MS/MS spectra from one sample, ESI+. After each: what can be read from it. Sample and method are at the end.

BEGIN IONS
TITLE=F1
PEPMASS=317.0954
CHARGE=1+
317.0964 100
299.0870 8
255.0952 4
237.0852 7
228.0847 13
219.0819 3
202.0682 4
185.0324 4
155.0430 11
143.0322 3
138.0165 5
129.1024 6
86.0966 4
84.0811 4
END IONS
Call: Likely formula C10H18N2O8 ([M+Na]+, ion C10H18N2NaO8+). RT = 43 s.
Annotated peaks: 317.0964 = precursor | 255.0952 = C9H16N2NaO5+ (CH2O3 lost) | 237.0852 = C9H14N2NaO4+ (CH4O4 lost) | 228.0847 = C8H15NNaO5+ (C2H3NO3 lost) | 202.0682 = C6H13NNaO5+ (C4H5NO3 lost) | 155.0430 = C4H8N2NaO3+ (C6H10O5 lost) | 143.0322 = C4H8NaO4+ (C6H10N2O4 lost) | 138.0165 = C4H5NNaO3+ (C6H13NO5 lost) | 129.1024 = C6H13N2O+ (C4H5NaO7 lost) | 86.0966 = C5H12N+ | 84.0811 = C5H10N+
Candidates for C10H18N2O8 [M+Na]+, with the chance of each: NC(=O)CC(NC(C=O)C(O)C(O)C(O)CO)C(=O)O (in silico), p=0.08 | NC(=O)CC(NC1OC(CO)C(O)C(O)C1O)C(=O)O, p=0.07 | NC(=O)CC(NCC1(O)OCC(O)C(O)C1O)C(=O)O, p=0.05 | NC(=O)CC(NC1C(O)OC(CO)C(O)C1O)C(=O)O (in silico), p=0.04 | none of these, p=0.76

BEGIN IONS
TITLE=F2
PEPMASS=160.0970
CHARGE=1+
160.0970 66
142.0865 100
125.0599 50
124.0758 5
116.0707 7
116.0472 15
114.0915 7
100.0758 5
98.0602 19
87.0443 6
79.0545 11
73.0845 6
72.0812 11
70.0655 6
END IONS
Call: The ion is C7H14NO3+. RT = 43 s.
Annotated peaks: 160.0970 = precursor | 142.0865 = C7H12NO2+ (H2O lost) | 125.0599 = C7H9O2+ (H2O + NH3 lost) | 124.0758 = C7H10NO+ (2 H2O lost) | 116.0707 = C5H10NO2+ (C2H4O lost) | 114.0915 = C6H12NO+ (CH2O2 lost) | 100.0758 = C5H10NO+ (C2H4O2 lost) | 98.0602 = C5H8NO+ (C2H6O2 lost) | 87.0443 = C4H7O2+ (C3H7NO lost) | 79.0545 = C6H7+ (CH7NO3 lost) | 72.0812 = C4H10N+ (C3H4O3 lost) | 70.0655 = C4H8N+ (C3H6O3 lost)

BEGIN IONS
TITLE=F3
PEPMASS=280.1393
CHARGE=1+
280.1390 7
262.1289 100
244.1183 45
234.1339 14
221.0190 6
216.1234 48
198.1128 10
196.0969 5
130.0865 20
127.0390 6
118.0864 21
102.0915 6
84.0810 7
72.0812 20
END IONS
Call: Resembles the [M+H]+ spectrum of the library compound (CC(C)(C)C(N)C(=O)OCC(=O)C(O)C(O)C(O)CO, m/z 294.1547); the precursor differs by -CH2. (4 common, 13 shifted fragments) Formula C11H21NO7, [M+H]+. The link is tentative. RT = 46 s.
Annotated peaks: 280.1390 = precursor | 262.1289 = C11H20NO6+ (H2O lost) | 244.1183 = C11H18NO5+ (2 H2O lost) | 234.1339 = C10H20NO5+ (CH2O2 lost) | 216.1234 = C10H18NO4+ (CH2O2 + H2O lost) | 198.1128 = C10H16NO3+ (CH6O4 lost) | 196.0969 = C10H14NO3+ (CH8O4 lost) | 130.0865 = C6H12NO2+ (C5H10O5 lost) | 118.0864 = C5H12NO2+ (C6H10O5 lost) | 102.0915 = C5H12NO+ (C6H10O6 lost) | 84.0810 = C5H10N+ (C6H12O7 lost) | 72.0812 = C4H10N+

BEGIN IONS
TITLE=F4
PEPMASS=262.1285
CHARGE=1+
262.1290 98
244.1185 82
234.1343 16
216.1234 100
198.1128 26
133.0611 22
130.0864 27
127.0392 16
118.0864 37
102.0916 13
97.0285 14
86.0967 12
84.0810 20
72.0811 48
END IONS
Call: The ion is C11H20NO6+. Likely class: Carboxylic acids and derivatives. Possibly an in-source product of F3. RT = 48 s.
Annotated peaks: 262.1290 = precursor | 244.1185 = C11H18NO5+ (H2O lost) | 234.1343 = C10H20NO5+ (CO lost) | 216.1234 = C10H18NO4+ (CH2O2 lost) | 198.1128 = C10H16NO3+ (CH2O2 + H2O lost) | 130.0864 = C6H12NO2+ (C5H8O4 lost) | 127.0392 = C6H7O3+ (C5H13NO3 lost) | 118.0864 = C5H12NO2+ (C6H8O4 lost) | 102.0916 = C5H12NO+ (C6H8O5 lost) | 97.0285 = C5H5O2+ (C6H15NO4 lost) | 86.0967 = C5H12N+ (C6H8O6 lost) | 84.0810 = C5H10N+ (C6H10O6 lost) | 72.0811 = C4H10N+ (C7H10O6 lost)

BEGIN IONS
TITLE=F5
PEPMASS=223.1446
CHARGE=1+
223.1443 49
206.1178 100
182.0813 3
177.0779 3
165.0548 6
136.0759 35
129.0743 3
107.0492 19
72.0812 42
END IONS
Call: The ion is C12H19N2O2+. Likely class: Benzene and substituted derivatives. RT = 57 s.
Annotated peaks: 223.1443 = precursor | 206.1178 = C12H16NO2+ (NH3 lost) | 136.0759 = C8H10NO+ (C4H9NO lost) | 107.0492 = C7H7O+ (C5H12N2O lost) | 72.0812 = C4H10N+ (C8H9NO2 lost)

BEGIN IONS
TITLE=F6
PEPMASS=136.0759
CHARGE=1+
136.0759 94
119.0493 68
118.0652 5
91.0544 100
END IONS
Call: The ion is C8H10NO+. May be an in-source fragment. RT = 50 s.
Annotated peaks: 136.0759 = precursor | 119.0493 = C8H7O+ (NH3 lost) | 118.0652 = C8H8N+ (H2O lost) | 91.0544 = C7H7+ (CH3NO lost)

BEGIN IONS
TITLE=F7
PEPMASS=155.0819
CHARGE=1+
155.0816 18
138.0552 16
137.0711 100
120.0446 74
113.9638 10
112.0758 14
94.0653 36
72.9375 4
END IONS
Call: Likely formula C7H10N2O2 ([M+H]+, ion C7H11N2O2+). RT = 63 s.
Annotated peaks: 155.0816 = precursor | 138.0552 = C7H8NO2+ (NH3 lost) | 137.0711 = C7H9N2O+ (H2O lost) | 120.0446 = C7H6NO+ (H2O + NH3 lost) | 112.0758 = C6H10NO+ (HNCO lost) | 94.0653 = C6H8N+ (CH3NO2 lost)

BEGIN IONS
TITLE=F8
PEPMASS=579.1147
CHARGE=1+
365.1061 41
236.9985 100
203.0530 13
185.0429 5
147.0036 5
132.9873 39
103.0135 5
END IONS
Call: Unassigned. RT = 47 s

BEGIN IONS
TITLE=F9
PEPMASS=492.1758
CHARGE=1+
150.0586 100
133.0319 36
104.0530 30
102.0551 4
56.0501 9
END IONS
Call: No annotation. RT = 45 s

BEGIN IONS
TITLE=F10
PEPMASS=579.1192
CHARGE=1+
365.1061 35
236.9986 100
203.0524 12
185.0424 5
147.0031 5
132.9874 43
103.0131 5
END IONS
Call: Not annotated. RT = 48 s

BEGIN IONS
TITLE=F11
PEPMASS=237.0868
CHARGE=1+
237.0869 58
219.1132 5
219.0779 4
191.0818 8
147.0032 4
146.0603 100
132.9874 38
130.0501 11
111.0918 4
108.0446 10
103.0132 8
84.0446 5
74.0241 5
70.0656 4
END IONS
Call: The ion is C11H13N2O4+. RT = 54 s.
Annotated peaks: 237.0869 = precursor | 191.0818 = C10H11N2O2+ (CH2O2 lost) | 146.0603 = C9H8NO+ (C2H5NO3 lost) | 130.0501 = C5H8NO3+ (C6H5NO lost) | 108.0446 = C6H6NO+ (C5H7NO3 lost) | 103.0132 = C2H3N2O3+ (C9H10O lost) | 84.0446 = C4H6NO+ (C7H7NO3 lost) | 74.0241 = C2H4NO2+ (C9H9NO2 lost) | 70.0656 = C4H8N+ (C7H5NO4 lost)
Candidates for C11H12N2O4 [M+H]+, with the chance of each: 3-(3-hydroxy-2-oxo-2,3-dihydro-1H-indol-3-yl)-alanine, NC(CC1(O)C(=O)Nc2ccccc21)C(=O)O, p=0.25 | Formylkynurenine, NC(CC(=O)c1ccccc1NC=O)C(=O)O, p=0.05 | none of these, p=0.70

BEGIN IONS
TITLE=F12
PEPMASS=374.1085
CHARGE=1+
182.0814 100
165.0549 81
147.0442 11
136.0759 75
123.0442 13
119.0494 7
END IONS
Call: Formula only (level 4): ion C15H20NO10+; adduct uncertain. RT = 53 s.
Annotated peaks: 182.0814 = C9H12NO3+ (C6H8O7 lost) | 165.0549 = C9H9O3+ | 147.0442 = C9H7O2+ | 123.0442 = C7H7O2+ | 119.0494 = C8H7O+

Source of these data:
Instrument: Q Exactive
Sample: material: Fries; extract: methanol-water 1:1; method: reverse phase C18, positive ESI, Q Exactive
Data set: Burger ingredients common human diet
Keywords: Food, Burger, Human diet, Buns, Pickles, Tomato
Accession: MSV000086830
